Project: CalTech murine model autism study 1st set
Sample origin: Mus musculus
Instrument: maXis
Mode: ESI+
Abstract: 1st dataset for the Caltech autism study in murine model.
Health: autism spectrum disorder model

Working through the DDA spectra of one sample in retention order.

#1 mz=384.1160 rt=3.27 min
119.0342 (4), 136.0601 (12, C4H10NO4+), 162.0769 (10, C7H8N5+), 188.0569 (15, C8H6N5O+), 192.0500 (13), 206.0678 (9), 234.0604 (11), 252.0734 (100), 253.0742 (8), 384.1143 (47, precursor)
Annotation: C14H17N5O8, [M+H]+: S-N6-succinyladenosine or an isomer (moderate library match). O=C(O)CC(Nc1ncnc2c1ncn2C1OC(CO)C(O)C1O)C(=O)O

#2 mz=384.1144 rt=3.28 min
136.0612 (10, C5H6N5+ protonated adenine), 148.0606 (4), 162.0771 (11, C7H8N5+), 188.0575 (12, C10H8N2O2+•), 192.0513 (12, C7H6N5O2+), 206.0651 (8, C7H12NO6+), 234.0615 (10), 252.0732 (100), 253.0706 (7), 384.1136 (69, precursor)
Annotation: Putatively S-N6-succinyladenosine (C14H17N5O8, [M+H]+): O=C(O)CC(Nc1ncnc2c1ncn2C1OC(CO)C(O)C1O)C(=O)O

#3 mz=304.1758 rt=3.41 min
84.0424 (2), 85.0289 (16, C4H5O2+), 112.0757 (2, C6H10NO+), 116.0740 (3), 125.0599 (19, C7H9O2+), 130.0800 (1), 140.9792 (1), 143.0716 (11, C10H9N+•), 144.1025 (10), 145.0728 (2), 156.9745 (1), 176.0898 (2), 177.0303 (2), 188.1392 (3), 199.1085 (4), 202.1339 (3), 227.0898 (12, C11H15O5+ loss of C3H11NO), 228.0447 (2), 229.1553 (2), 231.0581 (2), 245.0905 (2), 261.0508 (3), 261.1184 (2), 274.0759 (2), 298.1736 (3), 302.1544 (6), 302.2019 (2), 304.1751 (100, precursor)
Annotation: Lipid: CAR 7:1;O2 (C14H25NO6, [M+H]+).

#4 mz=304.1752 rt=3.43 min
85.0287 (7, C4H5O2+), 91.0520 (2), 125.0574 (14), 129.0719 (3), 134.9967 (2), 141.0552 (3, C7H9O3+), 143.0710 (6), 144.1010 (3, C7H14NO2+), 158.9722 (2), 169.1240 (2), 170.0013 (2), 173.1292 (3), 175.1338 (2, C12H17N+•), 189.1206 (2), 199.1042 (2), 200.0300 (4), 204.0876 (2), 215.0819 (2), 227.0956 (12), 228.0957 (3), 245.0955 (3), 245.1267 (2), 249.9596 (3), 259.9276 (2), 291.0327 (2), 302.1566 (3), 302.1978 (2), 304.1749 (100, precursor)
Annotation: Lipid: CAR 7:1;O2 (C14H25NO6, [M+H]+).

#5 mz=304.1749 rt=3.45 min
85.0273 (19, C4H5O2+), 86.1018 (4), 110.0767 (4), 113.9580 (3), 125.0582 (18, C7H9O2+), 129.0519 (3), 129.1054 (4), 130.1115 (4), 136.0723 (3), 141.0536 (3, C7H9O3+), 143.0676 (5), 144.1016 (6, C7H14NO2+), 154.9679 (3), 156.0736 (3), 164.9663 (3), 166.9964 (3), 203.0146 (3), 215.1388 (3), 227.0915 (13, C11H15O5+ loss of C3H11NO), 243.0822 (3), 245.1028 (7), 273.0747 (4), 277.0576 (3), 282.0237 (3), 283.0316 (3), 302.1564 (9), 302.1934 (7), 304.1748 (100, precursor)
Annotation: Fragments are those of a acylcarnitine. Mass fits CAR 7:1;O2, C14H25NO6, as [M+H]+.

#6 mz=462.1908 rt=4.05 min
76.0217 (5, C2H6NS+), 137.0961 (11, C9H13O+), 162.0192 (4), 177.0338 (4), 179.0491 (19), 233.0577 (5), 297.1303 (5), 308.0914 (100), 309.0945 (12), 315.1369 (10, C14H23N2O4S+), 444.1760 (18, C19H30N3O7S+ loss of H2O), 445.1871 (6), 462.1900 (5, precursor)
Annotation: Ion C19H32N3O8S+, likely [M+H]+ of C19H31N3O8S; structure open.

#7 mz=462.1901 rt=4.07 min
137.0953 (17, C9H13O+), 179.0476 (25), 233.0580 (8), 297.1272 (5), 308.0909 (100, C10H18N3O6S+), 309.0933 (12), 310.0914 (6, C14H16NO7+), 315.1367 (7, C14H23N2O4S+), 444.1780 (24, C19H30N3O7S+ loss of H2O), 445.1813 (6), 462.1895 (8, precursor)
Annotation: Ion C19H32N3O8S+, likely [M+H]+ of C19H31N3O8S; structure open. Likely class: Carboxylic acids and derivatives.

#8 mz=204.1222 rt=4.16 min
86.0971 (50, C5H12N+), 98.0219 (6), 98.9876 (10), 121.9660 (12), 140.9435 (6), 144.0195 (9), 153.0142 (8), 157.9614 (10), 158.0114 (7), 158.0874 (7), 158.1180 (100, C8H16NO2+ loss of CH2O2), 158.9776 (9), 159.1219 (23), 162.9661 (7), 163.0152 (5), 163.9632 (8), 165.0135 (13), 167.0614 (8), 169.0105 (8), 181.0023 (15), 181.9980 (7), 182.9807 (8), 186.1044 (17), 204.1215 (59, precursor)
Annotation: The ion is C9H18NO4+. Likely class: Carboxylic acids and derivatives.

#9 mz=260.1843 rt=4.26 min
85.0282 (26, C4H5O2+), 98.9718 (3), 99.0803 (1, C6H11O+), 100.0849 (1), 113.0546 (1), 133.0988 (2), 142.0185 (1), 144.1031 (2), 156.0347 (1), 158.9939 (3), 162.0628 (1), 173.0795 (1, C8H13O4+ loss of C5H13N), 192.9724 (1), 199.1035 (2), 201.1125 (15, C10H17O4+ loss of C3H9N), 213.0260 (1), 216.0637 (1), 219.0999 (1), 237.0361 (2), 239.0316 (1), 239.1108 (1), 256.0181 (1), 260.1853 (100, precursor)
Annotation: The ion is C13H26NO4+. Likely class: Fatty Acyls.

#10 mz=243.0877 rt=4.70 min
145.0776 (2), 156.0596 (1), 157.0756 (1), 170.0709 (2, C10H8N3+ loss of C2H3NO2), 171.0729 (1), 172.0875 (12, C10H10N3+ loss of C2HNO2), 173.0903 (1), 198.0677 (8), 199.0689 (2), 200.0815 (2, C11H10N3O+ loss of HNCO), 216.0759 (5, C11H10N3O2+ loss of HCN), 243.0867 (100, precursor)
Annotation: C12H10N4O2, seen as [M+H]+. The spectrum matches lumichrome, Cc1cc2nc3[nH]c(=O)[nH]c(=O)c3nc2cc1C (MSI level 2).

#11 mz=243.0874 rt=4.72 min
130.0568 (1), 145.0737 (1), 168.0444 (1), 170.0758 (1), 172.0871 (10, C10H10N3+ loss of C2HNO2), 173.0917 (1), 177.0232 (1), 190.0949 (1), 198.0675 (10), 199.0732 (1), 200.0835 (2), 200.9815 (1), 201.0789 (1), 203.9767 (1), 216.0747 (7, C11H10N3O2+ loss of HCN), 226.0632 (1), 240.0109 (1), 243.0873 (100, precursor)
Annotation: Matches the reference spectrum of lumichrome. Formula C12H10N4O2, ion [M+H]+, structure Cc1cc2nc3[nH]c(=O)[nH]c(=O)c3nc2cc1C.

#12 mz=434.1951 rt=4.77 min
76.0206 (5, C2H6NS+), 123.0417 (2), 127.1108 (13, C8H15O+), 129.0657 (2, C5H9N2O2+), 130.0488 (4, C5H8NO3+), 159.0837 (42, C8H15OS+), 160.0853 (3), 162.0197 (8), 179.0472 (18, C5H11N2O3S+), 184.1176 (3), 202.1267 (17, C10H20NOS+), 233.0557 (5, C11H9N2O4+), 243.1031 (6, C12H19O3S+), 244.1064 (2), 245.0581 (2, C9H13N2O4S+), 287.1411 (34, C13H23N2O3S+), 288.1302 (5, C12H20N2O6+•), 289.1401 (3, C12H21N2O6+), 305.1520 (43, C13H25N2O4S+), 306.1554 (6), 307.1446 (4, C16H23N2O2S+), 308.0887 (5, C10H18N3O6S+), 359.1638 (17, C16H27N2O5S+ loss of C2H5NO2), 360.1675 (2), 371.1664 (3), 383.1106 (4), 419.1392 (2), 434.1955 (100, precursor)
Annotation: Ion C18H32N3O7S+, likely [M+H]+ of C18H31N3O7S; structure open.
Ranked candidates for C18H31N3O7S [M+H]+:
  19% CCCCCC(=O)CCSCC(NC(=O)CCC(N)C(=O)O)C(=O)NCC(=O)O (in silico)
  81% something else

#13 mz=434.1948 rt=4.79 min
76.0209 (8, C2H6NS+), 99.0801 (6, C6H11O+), 129.0654 (4, C5H9N2O2+), 133.1019 (4), 159.0827 (29, C8H15OS+), 160.0851 (4), 162.0214 (17, C5H8NO3S+), 179.0491 (27, C13H7O+), 184.1149 (7, C10H18NS+), 202.1238 (9), 213.0860 (3, C9H13N2O4+), 233.0550 (4, C11H9N2O4+), 243.0965 (10, C10H15N2O5+), 267.0938 (4), 287.1402 (24, C13H23N2O3S+), 288.1170 (3), 292.7163 (3), 305.1523 (42, C13H25N2O4S+), 306.1592 (4), 307.1481 (3), 308.0801 (4, C11H18NO7S+), 359.1647 (11, C16H27N2O5S+ loss of C2H5NO2), 360.1635 (4), 383.1198 (7), 416.1722 (3), 419.1301 (5), 432.1490 (3), 434.1954 (100, precursor)
Annotation: Ion C18H32N3O7S+, likely [M+H]+ of C18H31N3O7S; structure open. Likely class: Carboxylic acids and derivatives.
Ranked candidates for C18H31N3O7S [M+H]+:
  19% CCCCCC(=O)CCSCC(NC(=O)CCC(N)C(=O)O)C(=O)NCC(=O)O (in silico)
  81% something else

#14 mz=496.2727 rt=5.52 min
121.0973 (5), 126.0213 (30, C2H8NO3S+), 143.0825 (3), 159.1153 (5, C12H15+), 161.1331 (4), 197.1289 (4), 199.1467 (4, C15H19+), 208.0587 (4, C10H10NO4+), 213.1611 (3), 215.1485 (5), 223.1481 (6, C17H19+), 225.1283 (4), 243.1723 (4, C17H23O+), 253.1612 (5, C15H25OS+), 253.1857 (4), 288.1266 (4, C13H22NO4S+), 317.2324 (4, C17H33O5+), 318.2321 (5, C24H30+•), 335.2367 (11, C24H31O+), 353.2430 (21), 371.2578 (5), 460.2529 (24, C26H38NO4S+ loss of 2 H2O), 461.2499 (5), 462.2673 (6), 478.2614 (34, C26H40NO5S+ loss of H2O), 479.2688 (11, C26H41NO5S+•), 480.2845 (6), 496.2719 (100, precursor)
Annotation: The ion is C26H42NO6S+. Likely class: Steroids and steroid derivatives.

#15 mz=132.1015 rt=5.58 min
86.0960 (100, C5H12N+ loss of CH2O2), 87.0957 (15), 113.9649 (6), 132.1014 (50, precursor)
Annotation: Ion C6H14NO2+, likely [M+H]+ of C6H13NO2; structure open.
Ranked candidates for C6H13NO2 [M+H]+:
  31% Leucine, CC(C)CC(N)C(=O)O
  7% Isoleucine, CCC(C)C(N)C(=O)O
  62% something else

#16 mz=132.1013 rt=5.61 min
86.0956 (58, C5H12N+ loss of CH2O2), 93.0182 (15), 113.9642 (21), 132.1007 (100, precursor)
Annotation: Ion C6H14NO2+, likely [M+H]+ of C6H13NO2; structure open.
Ranked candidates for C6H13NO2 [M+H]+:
  30% Isoleucine, CCC(C)C(N)C(=O)O
  4% Leucine, CC(C)CC(N)C(=O)O
  66% something else

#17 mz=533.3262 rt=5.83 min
126.0226 (12, C2H8NO3S+), 148.0042 (11), 185.1298 (6), 199.1494 (10, C12H23S+), 208.0644 (7, C7H14NO4S+), 209.1322 (8), 227.1436 (12, C16H19O+), 229.1571 (6, C16H21O+), 319.2415 (7), 337.2528 (33), 338.2551 (7), 413.2646 (9), 460.2502 (5), 462.2680 (100, C26H40NO4S+ loss of H9NO3), 463.2714 (26), 480.2799 (30), 481.2460 (7), 481.2790 (9), 484.2433 (6), 498.2890 (31, C26H44NO6S+ loss of H2O + NH3), 499.2941 (7), 500.2184 (10), 502.2653 (5), 516.2990 (38, C26H46NO7S+ loss of NH3), 517.2956 (9), 518.2229 (6), 520.2418 (5), 533.3253 (10, precursor)
Annotation: Tentative: Taurocholic acid (C26H45NO7S, [M+NH4]+), CC(CCC(O)=NCCS(=O)(=O)O)C1CCC2C3C(O)CC4CC(O)CCC4(C)C3CC(O)C12C, or a close isomer.

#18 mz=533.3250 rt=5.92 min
126.0220 (9, C2H8NO3S+), 148.0028 (14), 159.1165 (6, C12H15+), 199.1491 (8), 208.0633 (9, C7H14NO4S+), 211.1469 (5, C16H19+), 213.1636 (7, C16H21+), 227.1793 (9, C17H23+), 319.2429 (16), 337.2513 (38), 338.2542 (8), 413.2674 (7), 462.2681 (100, C26H40NO4S+ loss of H9NO3), 463.2677 (29, C23H43O7S+ loss of C3H6N2), 464.2701 (5), 480.2767 (26, C26H42NO5S+ loss of 2 H2O + NH3), 481.2717 (7), 484.2511 (12), 498.2897 (47, C26H44NO6S+ loss of H2O + NH3), 499.2950 (8), 500.2110 (5), 500.2838 (5), 502.2575 (7), 516.2957 (54, C26H46NO7S+ loss of NH3), 517.3113 (8), 518.2343 (6), 518.2936 (5), 533.3239 (11, precursor)
Annotation: [M+NH4]+ of C26H45NO7S. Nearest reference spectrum Taurocholic acid, C1C2C(C(O)CC3CC(O)CCC32C)C2CCC(C(C)CCC(O)=NCCS(=O)(=O)O)C2(C)C1O; the fit is partial, so an isomer is as likely.

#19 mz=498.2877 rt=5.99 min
119.0847 (9, C9H11+), 126.0216 (34, C2H8NO3S+), 135.1164 (8, C10H15+), 147.1152 (11, C11H15+), 149.1349 (9), 151.0758 (16, C9H11O2+), 159.1136 (9), 171.1173 (10, C13H15+), 173.1303 (8), 175.0742 (8, C11H11O2+), 189.0915 (14, C12H13O2+), 191.1103 (16, C9H19O2S+), 196.1256 (14), 209.1288 (21), 227.1399 (17), 307.1893 (9, C18H27O4+), 337.2560 (19), 338.2630 (14), 462.2659 (100, C26H40NO4S+ loss of 2 H2O), 463.2602 (20), 464.2819 (16), 476.0052 (10), 480.2799 (37), 481.2767 (19), 482.2708 (8), 482.2971 (9), 496.2778 (14), 498.2875 (30, precursor)
Annotation: The ion is C26H44NO6S+. Likely class: Steroids and steroid derivatives. Possibly formed in the source.

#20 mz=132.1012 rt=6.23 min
86.0962 (47, C5H12N+ loss of CH2O2), 90.9767 (9), 91.0069 (5), 113.9619 (8), 132.1008 (100, precursor)
Annotation: Ion C6H14NO2+, likely [M+H]+ of C6H13NO2; structure open.
Ranked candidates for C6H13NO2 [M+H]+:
  30% Isoleucine, CCC(C)C(N)C(=O)O
  4% Leucine, CC(C)CC(N)C(=O)O
  66% something else

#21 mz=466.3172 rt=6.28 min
158.0807 (7, C7H12NO3+), 159.1168 (6, C12H15+), 161.1290 (5), 185.1329 (7, C14H17+), 209.1341 (15), 211.1438 (5), 213.1614 (7), 227.1434 (12, C16H19O+), 227.1813 (10), 229.1579 (6, C16H21O+), 319.2407 (10, C24H31+), 337.2523 (43, C24H33O+), 338.2532 (6), 355.2608 (7), 401.2589 (5), 412.2839 (100, C26H38NO3+ loss of 3 H2O), 413.2886 (26), 419.2643 (10), 428.2732 (5), 429.2328 (5), 430.2310 (5), 430.2950 (80, C26H40NO4+ loss of 2 H2O), 431.2978 (14), 447.2377 (7), 448.3066 (36, C26H42NO5+ loss of H2O), 457.7848 (5), 458.2945 (7), 466.3140 (30, precursor)
Annotation: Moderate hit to glycocholic acid, C(=O)(O)CNC(=O)CCC(C)C1CCC2C3C(O)CC4CC(O)CCC4(C)C3CC(O)C12C; C26H43NO6 as [M+H]+. The formula is firmer than the structure.

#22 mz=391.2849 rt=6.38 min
121.0994 (15), 133.0998 (7, C10H13+), 145.1048 (6), 147.1106 (8), 148.1186 (5), 149.1320 (7, C11H17+), 159.1140 (11), 161.1319 (6, C12H17+), 167.1080 (7), 173.1342 (7), 177.1275 (7, C12H17O+), 195.1367 (6, C12H19O2+), 197.1337 (7), 213.1598 (8), 235.1656 (8), 239.1823 (6), 245.1547 (7), 246.1547 (5), 336.2393 (7), 337.2518 (21, C24H33O+ loss of 3 H2O), 353.2465 (31), 355.2607 (100, C24H35O2+ loss of 2 H2O), 356.2698 (13, C24H36O2+•), 371.2181 (5), 371.2537 (9), 373.2715 (71, C24H37O3+ loss of H2O), 374.2755 (25), 389.2700 (29)
Annotation: The ion is C24H39O4+. Likely class: Steroids and steroid derivatives.
